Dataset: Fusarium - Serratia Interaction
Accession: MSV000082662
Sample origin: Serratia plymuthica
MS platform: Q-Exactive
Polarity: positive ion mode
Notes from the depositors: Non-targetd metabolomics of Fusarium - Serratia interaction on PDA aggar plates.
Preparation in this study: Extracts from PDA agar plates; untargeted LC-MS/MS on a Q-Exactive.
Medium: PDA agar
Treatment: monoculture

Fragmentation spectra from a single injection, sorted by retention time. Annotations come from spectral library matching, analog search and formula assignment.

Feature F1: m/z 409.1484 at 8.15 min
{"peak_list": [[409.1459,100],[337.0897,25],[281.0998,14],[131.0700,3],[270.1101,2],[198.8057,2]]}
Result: Not annotated.

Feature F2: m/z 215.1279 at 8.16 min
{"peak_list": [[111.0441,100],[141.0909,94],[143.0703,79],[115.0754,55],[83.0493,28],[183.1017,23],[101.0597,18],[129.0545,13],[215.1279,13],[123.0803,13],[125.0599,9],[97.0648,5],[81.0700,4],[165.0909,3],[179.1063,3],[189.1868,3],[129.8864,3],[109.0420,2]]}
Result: The ion is C11H19O4+.
Annotated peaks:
  215.1279: C11H19O4+ precursor
  183.1017: C10H15O3+ (loss of CH4O)
  143.0703: C7H11O3+ (loss of C4H8O)
  141.0909: C8H13O2+ (loss of C3H6O2)
  129.0545: C6H9O3+ (loss of C5H10O)
  125.0599: C7H9O2+ (loss of C4H10O2)
  123.0803: C8H11O+ (loss of C3H8O3)
  115.0754: C6H11O2+
  111.0441: C6H7O2+
  101.0597: C5H9O2+
  97.0648: C6H9O+
  83.0493: C5H7O+
  81.0700: C6H9+

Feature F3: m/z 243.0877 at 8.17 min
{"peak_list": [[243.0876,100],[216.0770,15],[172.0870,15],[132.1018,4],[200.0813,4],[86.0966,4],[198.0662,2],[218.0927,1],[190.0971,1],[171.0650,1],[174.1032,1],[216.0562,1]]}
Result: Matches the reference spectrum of lumichrome. Formula C12H10N4O2, ion [M+H]+, structure Cc1cc2nc3[nH]c(=O)[nH]c(=O)c3nc2cc1C.
Annotated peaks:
  243.0876: C12H11N4O2+ precursor
  216.0770: C11H10N3O2+ (loss of HCN)
  200.0813: C11H10N3O+ (loss of HNCO)
  198.0662: C11H8N3O+ (loss of CH3NO)
  172.0870: C10H10N3+ (loss of C2HNO2)

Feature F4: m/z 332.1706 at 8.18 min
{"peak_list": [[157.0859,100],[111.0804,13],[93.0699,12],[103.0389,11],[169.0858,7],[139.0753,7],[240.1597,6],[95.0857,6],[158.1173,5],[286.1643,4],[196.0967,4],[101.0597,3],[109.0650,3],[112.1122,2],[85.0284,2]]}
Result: The ion is C15H26NO7+.
Annotated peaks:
  286.1643: C14H24NO5+ (loss of CH2O2)
  240.1597: C13H22NO3+ (loss of C2H4O4)
  196.0967: C10H14NO3+
  169.0858: C9H13O3+
  158.1173: C8H16NO2+
  157.0859: C8H13O3+
  139.0753: C8H11O2+
  111.0804: C7H11O+
  103.0389: C4H7O3+
  95.0857: C7H11+
  93.0699: C7H9+

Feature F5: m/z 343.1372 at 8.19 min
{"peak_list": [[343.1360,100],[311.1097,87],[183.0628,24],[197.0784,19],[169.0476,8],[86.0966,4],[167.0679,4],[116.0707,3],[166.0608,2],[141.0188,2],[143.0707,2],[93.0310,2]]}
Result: Likely formula C14H24O8 ([M+Na]+, ion C14H24NaO8+).
Annotated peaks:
  343.1360: C14H24NaO8+ precursor
  311.1097: C13H20NaO7+ (loss of CH4O)
  197.0784: C8H14NaO4+
  183.0628: C7H12NaO4+
  169.0476: C6H10NaO4+
  167.0679: C7H12NaO3+

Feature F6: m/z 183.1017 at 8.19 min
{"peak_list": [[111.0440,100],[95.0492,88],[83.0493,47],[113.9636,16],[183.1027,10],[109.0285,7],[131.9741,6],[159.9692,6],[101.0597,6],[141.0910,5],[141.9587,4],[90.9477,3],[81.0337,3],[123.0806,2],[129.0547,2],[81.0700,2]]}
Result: The ion is C10H15O3+.
Annotated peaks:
  183.1027: C10H15O3+ precursor
  141.0910: C8H13O2+ (loss of C2H2O)
  111.0440: C6H7O2+ (loss of C4H8O)
  109.0285: C6H5O2+ (loss of C4H10O)
  101.0597: C5H9O2+ (loss of C5H6O)
  95.0492: C6H7O+ (loss of C4H8O2)
  83.0493: C5H7O+

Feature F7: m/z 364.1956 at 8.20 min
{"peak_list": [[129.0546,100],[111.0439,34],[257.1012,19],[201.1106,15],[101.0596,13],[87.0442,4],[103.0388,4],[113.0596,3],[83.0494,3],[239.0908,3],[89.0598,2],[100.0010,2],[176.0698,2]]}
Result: Likely formula C16H26O8 ([M+NH4]+, ion C16H30NO8+).
Annotated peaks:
  129.0546: C6H9O3+
  111.0439: C6H7O2+
  101.0596: C5H9O2+

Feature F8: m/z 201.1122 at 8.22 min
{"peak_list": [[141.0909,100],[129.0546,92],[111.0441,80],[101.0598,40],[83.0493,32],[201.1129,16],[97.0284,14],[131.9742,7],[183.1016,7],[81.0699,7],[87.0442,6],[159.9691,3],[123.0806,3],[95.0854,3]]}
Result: The ion is C10H17O4+.
Annotated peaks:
  201.1129: C10H17O4+ precursor
  183.1016: C10H15O3+ (loss of H2O)
  141.0909: C8H13O2+ (loss of C2H4O2)
  129.0546: C6H9O3+ (loss of C4H8O)
  111.0441: C6H7O2+ (loss of C4H10O2)
  101.0598: C5H9O2+
  97.0284: C5H5O2+
  87.0442: C4H7O2+
  83.0493: C5H7O+
  81.0699: C6H9+

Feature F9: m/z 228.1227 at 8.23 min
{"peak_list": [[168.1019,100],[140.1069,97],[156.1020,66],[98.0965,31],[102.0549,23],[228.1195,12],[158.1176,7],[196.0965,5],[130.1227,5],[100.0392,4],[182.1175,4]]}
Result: The ion is C11H18NO4+. Class: Carboxylic acids and derivatives.
Annotated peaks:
  196.0965: C10H14NO3+ (loss of CH4O)
  182.1175: C10H16NO2+ (loss of CH2O2)
  168.1019: C9H14NO2+ (loss of C2H4O2)
  158.1176: C8H16NO2+ (loss of C3H2O2)
  156.1020: C8H14NO2+ (loss of C3H4O2)
  140.1069: C8H14NO+ (loss of C3H4O3)
  130.1227: C7H16NO+ (loss of C4H2O3)
  102.0549: C4H8NO2+
  100.0392: C4H6NO2+
  98.0965: C6H12N+

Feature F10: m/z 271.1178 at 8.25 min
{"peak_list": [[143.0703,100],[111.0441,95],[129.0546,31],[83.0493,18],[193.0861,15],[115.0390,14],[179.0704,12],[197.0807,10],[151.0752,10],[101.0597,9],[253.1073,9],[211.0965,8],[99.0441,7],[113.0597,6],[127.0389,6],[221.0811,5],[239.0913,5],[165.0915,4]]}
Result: Tentative composition C13H19O6+.
Annotated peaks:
  253.1073: C13H17O5+ (loss of H2O)
  239.0913: C12H15O5+ (loss of CH4O)
  221.0811: C12H13O4+ (loss of CH6O2)
  211.0965: C11H15O4+ (loss of C2H4O2)
  197.0807: C10H13O4+ (loss of C3H6O2)
  193.0861: C11H13O3+ (loss of C2H6O3)
  179.0704: C10H11O3+ (loss of C3H8O3)
  165.0915: C10H13O2+
  151.0752: C9H11O2+
  143.0703: C7H11O3+
  129.0546: C6H9O3+
  127.0389: C6H7O3+
  115.0390: C5H7O3+
  113.0597: C6H9O2+
  111.0441: C6H7O2+
  101.0597: C5H9O2+
  99.0441: C5H7O2+
  83.0493: C5H7O+

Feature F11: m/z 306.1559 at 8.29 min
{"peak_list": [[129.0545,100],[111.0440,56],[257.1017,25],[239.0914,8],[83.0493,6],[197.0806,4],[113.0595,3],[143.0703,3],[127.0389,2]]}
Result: Likely formula C13H20O7 ([M+NH4]+, ion C13H24NO7+).
Annotated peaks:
  257.1017: C12H17O6+ (loss of CH7NO)
  239.0914: C12H15O5+ (loss of CH9NO2)
  197.0806: C10H13O4+
  129.0545: C6H9O3+
  111.0440: C6H7O2+
  83.0493: C5H7O+

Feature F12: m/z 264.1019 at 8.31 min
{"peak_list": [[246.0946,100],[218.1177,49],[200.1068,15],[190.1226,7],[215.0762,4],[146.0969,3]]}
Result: Unassigned.

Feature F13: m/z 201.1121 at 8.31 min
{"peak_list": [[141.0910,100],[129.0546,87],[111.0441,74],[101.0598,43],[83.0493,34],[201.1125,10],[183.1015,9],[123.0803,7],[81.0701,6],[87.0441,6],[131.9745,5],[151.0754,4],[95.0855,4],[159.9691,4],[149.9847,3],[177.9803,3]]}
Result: The ion is C10H17O4+.
Annotated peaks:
  201.1125: C10H17O4+ precursor
  183.1015: C10H15O3+ (loss of H2O)
  141.0910: C8H13O2+ (loss of C2H4O2)
  129.0546: C6H9O3+ (loss of C4H8O)
  123.0803: C8H11O+ (loss of C2H6O3)
  111.0441: C6H7O2+ (loss of C4H10O2)
  101.0598: C5H9O2+
  87.0441: C4H7O2+
  83.0493: C5H7O+
  81.0701: C6H9+

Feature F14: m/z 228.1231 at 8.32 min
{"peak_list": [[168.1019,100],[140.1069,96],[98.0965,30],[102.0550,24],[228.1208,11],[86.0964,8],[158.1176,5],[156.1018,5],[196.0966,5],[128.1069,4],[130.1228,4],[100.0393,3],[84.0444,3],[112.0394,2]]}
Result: The ion is C11H18NO4+.
Annotated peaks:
  228.1208: C11H18NO4+ precursor
  196.0966: C10H14NO3+ (loss of CH4O)
  168.1019: C9H14NO2+ (loss of C2H4O2)
  158.1176: C8H16NO2+ (loss of C3H2O2)
  156.1018: C8H14NO2+ (loss of C3H4O2)
  140.1069: C8H14NO+ (loss of C3H4O3)
  128.1069: C7H14NO+
  102.0550: C4H8NO2+
  98.0965: C6H12N+
  86.0964: C5H12N+

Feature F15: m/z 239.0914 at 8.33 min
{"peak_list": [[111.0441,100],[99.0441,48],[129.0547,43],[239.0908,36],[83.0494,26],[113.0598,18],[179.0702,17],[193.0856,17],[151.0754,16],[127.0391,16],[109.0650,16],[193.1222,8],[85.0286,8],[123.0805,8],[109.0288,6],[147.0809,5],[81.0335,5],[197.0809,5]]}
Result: Likely formula C12H14O5 ([M+H]+, ion C12H15O5+).
Annotated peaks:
  239.0908: C12H15O5+ precursor
  197.0809: C10H13O4+ (loss of C2H2O)
  193.0856: C11H13O3+ (loss of CH2O2)
  179.0702: C10H11O3+ (loss of C2H4O2)
  151.0754: C9H11O2+ (loss of C3H4O3)
  147.0809: C10H11O+ (loss of C2H4O4)
  129.0547: C6H9O3+
  127.0391: C6H7O3+
  123.0805: C8H11O+
  113.0598: C6H9O2+
  111.0441: C6H7O2+
  109.0650: C7H9O+
  109.0288: C6H5O2+
  99.0441: C5H7O2+
  85.0286: C4H5O2+
  83.0494: C5H7O+
  81.0335: C5H5O+
Possible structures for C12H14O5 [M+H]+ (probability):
  4-(2,5-dimethyl-4-oxofuran-3-yl)oxy-2,5-dimethylfuran-3-one, CC1=C(OC2=C(C)OC(C)C2=O)C(=O)C(C)O1 (0.17)
  CC1(OC2(C)CC=C(C=O)O2)CC=C(C=O)O1 (0.06)
  none of these (0.77)

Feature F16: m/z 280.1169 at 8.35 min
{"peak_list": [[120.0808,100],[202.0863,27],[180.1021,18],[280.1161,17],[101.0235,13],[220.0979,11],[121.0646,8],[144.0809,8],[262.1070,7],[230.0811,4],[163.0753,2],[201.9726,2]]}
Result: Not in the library, but it fragments like 3-hydroxypentanoyl phenylalanine (CCC(O)CC(=O)NC(Cc1ccccc1)C(=O)O) offset by +13.9793 = +O -H2. (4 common, 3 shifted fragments) So [M+H]+ of C14H17NO5. Probably CH2 oxidized to a carbonyl; the site is not known. The link is tentative.
Annotated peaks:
  280.1161: C14H18NO5+ precursor
  220.0979: C12H14NO3+ (loss of C2H4O2)
  202.0863: C12H12NO2+ (loss of C2H6O3)
  180.1021: C10H14NO2+
  163.0753: C10H11O2+
  121.0646: C8H9O+
  120.0808: C8H10N+
  101.0235: C4H5O3+

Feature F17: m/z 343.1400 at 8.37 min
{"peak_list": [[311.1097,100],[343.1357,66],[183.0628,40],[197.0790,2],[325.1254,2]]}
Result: Not annotated.

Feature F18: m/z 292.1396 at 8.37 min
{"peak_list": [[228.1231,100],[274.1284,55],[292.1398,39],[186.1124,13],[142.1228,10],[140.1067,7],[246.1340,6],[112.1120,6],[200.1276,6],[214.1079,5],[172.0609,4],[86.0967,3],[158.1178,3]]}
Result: Formula only (level 4): C12H21NO7, [M+H]+.
Annotated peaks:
  292.1398: C12H22NO7+ precursor
  274.1284: C12H20NO6+ (loss of H2O)
  246.1340: C11H20NO5+ (loss of CH2O2)
  228.1231: C11H18NO4+ (loss of CH2O2 + H2O)
  214.1079: C10H16NO4+ (loss of C2H6O3)
  200.1276: C10H18NO3+ (loss of C2H4O4)
  186.1124: C9H16NO3+
  142.1228: C8H16NO+
  140.1067: C8H14NO+
  112.1120: C7H14N+

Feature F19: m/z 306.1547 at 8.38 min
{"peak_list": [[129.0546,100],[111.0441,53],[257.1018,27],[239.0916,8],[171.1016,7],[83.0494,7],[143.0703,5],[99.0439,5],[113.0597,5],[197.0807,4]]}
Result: The ion is C13H24NO7+.
Annotated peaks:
  257.1018: C12H17O6+ (loss of CH7NO)
  239.0916: C12H15O5+ (loss of CH9NO2)
  197.0807: C10H13O4+
  171.1016: C9H15O3+
  143.0703: C7H11O3+
  129.0546: C6H9O3+
  113.0597: C6H9O2+
  111.0441: C6H7O2+
  99.0439: C5H7O2+
  83.0494: C5H7O+

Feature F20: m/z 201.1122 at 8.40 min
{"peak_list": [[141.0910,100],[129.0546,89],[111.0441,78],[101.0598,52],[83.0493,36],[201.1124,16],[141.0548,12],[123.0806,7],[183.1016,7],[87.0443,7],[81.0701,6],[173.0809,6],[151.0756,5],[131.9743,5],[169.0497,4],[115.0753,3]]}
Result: The ion is C10H17O4+.
Annotated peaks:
  201.1124: C10H17O4+ precursor
  183.1016: C10H15O3+ (loss of H2O)
  173.0809: C8H13O4+ (loss of C2H4)
  151.0756: C9H11O2+ (loss of CH6O2)
  141.0910: C8H13O2+ (loss of C2H4O2)
  141.0548: C7H9O3+ (loss of C3H8O)
  129.0546: C6H9O3+ (loss of C4H8O)
  123.0806: C8H11O+ (loss of C2H6O3)
  111.0441: C6H7O2+ (loss of C4H10O2)
  101.0598: C5H9O2+
  87.0443: C4H7O2+
  83.0493: C5H7O+
  81.0701: C6H9+

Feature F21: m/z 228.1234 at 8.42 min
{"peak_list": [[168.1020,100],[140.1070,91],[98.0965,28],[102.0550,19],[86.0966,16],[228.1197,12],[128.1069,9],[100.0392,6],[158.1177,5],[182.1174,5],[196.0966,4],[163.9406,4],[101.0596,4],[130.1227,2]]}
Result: The ion is C11H18NO4+. Class: Carboxylic acids and derivatives.
Annotated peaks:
  196.0966: C10H14NO3+ (loss of CH4O)
  182.1174: C10H16NO2+ (loss of CH2O2)
  168.1020: C9H14NO2+ (loss of C2H4O2)
  158.1177: C8H16NO2+ (loss of C3H2O2)
  140.1070: C8H14NO+ (loss of C3H4O3)
  128.1069: C7H14NO+
  102.0550: C4H8NO2+
  101.0596: C5H9O2+
  100.0392: C4H6NO2+
  98.0965: C6H12N+
  86.0966: C5H12N+

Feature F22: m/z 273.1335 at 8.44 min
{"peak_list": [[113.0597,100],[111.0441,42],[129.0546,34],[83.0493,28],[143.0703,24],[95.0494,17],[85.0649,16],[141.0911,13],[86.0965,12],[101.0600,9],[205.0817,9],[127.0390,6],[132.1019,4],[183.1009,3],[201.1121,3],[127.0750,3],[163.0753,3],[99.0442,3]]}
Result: C13H21O6+ fits the precursor and fragments; [M+H]+ of C13H20O6. Structure not assigned.
Annotated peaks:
  143.0703: C7H11O3+
  141.0911: C8H13O2+
  129.0546: C6H9O3+
  127.0390: C6H7O3+
  113.0597: C6H9O2+
  111.0441: C6H7O2+
  101.0600: C5H9O2+
  95.0494: C6H7O+
  85.0649: C5H9O+
  83.0493: C5H7O+

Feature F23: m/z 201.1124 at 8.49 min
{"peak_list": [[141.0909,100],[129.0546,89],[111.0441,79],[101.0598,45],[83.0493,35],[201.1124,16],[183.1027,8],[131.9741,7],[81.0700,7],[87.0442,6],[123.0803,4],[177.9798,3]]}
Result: The ion is C10H17O4+.
Annotated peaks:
  201.1124: C10H17O4+ precursor
  141.0909: C8H13O2+ (loss of C2H4O2)
  129.0546: C6H9O3+ (loss of C4H8O)
  111.0441: C6H7O2+ (loss of C4H10O2)
  101.0598: C5H9O2+
  87.0442: C4H7O2+
  83.0493: C5H7O+
  81.0700: C6H9+

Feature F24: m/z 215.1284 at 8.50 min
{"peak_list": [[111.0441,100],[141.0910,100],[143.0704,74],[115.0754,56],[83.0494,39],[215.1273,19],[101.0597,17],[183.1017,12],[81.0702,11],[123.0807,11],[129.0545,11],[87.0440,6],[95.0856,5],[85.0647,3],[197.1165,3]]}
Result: The ion is C11H19O4+.
Annotated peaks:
  215.1273: C11H19O4+ precursor
  183.1017: C10H15O3+ (loss of CH4O)
  143.0704: C7H11O3+ (loss of C4H8O)
  141.0910: C8H13O2+ (loss of C3H6O2)
  129.0545: C6H9O3+ (loss of C5H10O)
  123.0807: C8H11O+ (loss of C3H8O3)
  115.0754: C6H11O2+
  111.0441: C6H7O2+
  101.0597: C5H9O2+
  95.0856: C7H11+
  87.0440: C4H7O2+
  83.0494: C5H7O+
  81.0702: C6H9+

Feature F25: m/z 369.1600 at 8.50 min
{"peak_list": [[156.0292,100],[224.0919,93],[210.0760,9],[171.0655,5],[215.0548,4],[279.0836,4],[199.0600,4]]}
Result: Unassigned.

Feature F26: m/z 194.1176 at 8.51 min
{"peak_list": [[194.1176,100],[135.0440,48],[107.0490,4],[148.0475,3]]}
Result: The ion is C11H16NO2+.
Annotated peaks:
  194.1176: C11H16NO2+ precursor
  135.0440: C8H7O2+ (loss of C3H9N)
  107.0490: C7H7O+ (loss of C4H9NO)

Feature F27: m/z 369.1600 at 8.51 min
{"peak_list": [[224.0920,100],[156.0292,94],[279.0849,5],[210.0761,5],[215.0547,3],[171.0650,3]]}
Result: Unassigned.

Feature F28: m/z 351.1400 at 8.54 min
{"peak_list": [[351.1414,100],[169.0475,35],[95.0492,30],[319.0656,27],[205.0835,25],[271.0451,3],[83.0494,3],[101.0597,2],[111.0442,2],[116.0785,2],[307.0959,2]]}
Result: Likely formula C16H24O7 ([M+Na]+, ion C16H24NaO7+).
Annotated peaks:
  351.1414: C16H24NaO7+ precursor
  205.0835: C10H14NaO3+
  169.0475: C6H10NaO4+
  111.0442: C6H7O2+
  101.0597: C5H9O2+
  95.0492: C6H7O+
  83.0494: C5H7O+

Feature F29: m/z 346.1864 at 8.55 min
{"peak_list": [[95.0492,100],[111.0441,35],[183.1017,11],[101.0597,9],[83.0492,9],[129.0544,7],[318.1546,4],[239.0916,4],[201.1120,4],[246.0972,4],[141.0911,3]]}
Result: Likely formula C16H24O7 ([M+NH4]+, ion C16H28NO7+).
Annotated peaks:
  318.1546: C14H24NO7+ (loss of C2H4)
  201.1120: C10H17O4+
  183.1017: C10H15O3+
  129.0544: C6H9O3+
  111.0441: C6H7O2+
  101.0597: C5H9O2+
  95.0492: C6H7O+
  83.0492: C5H7O+
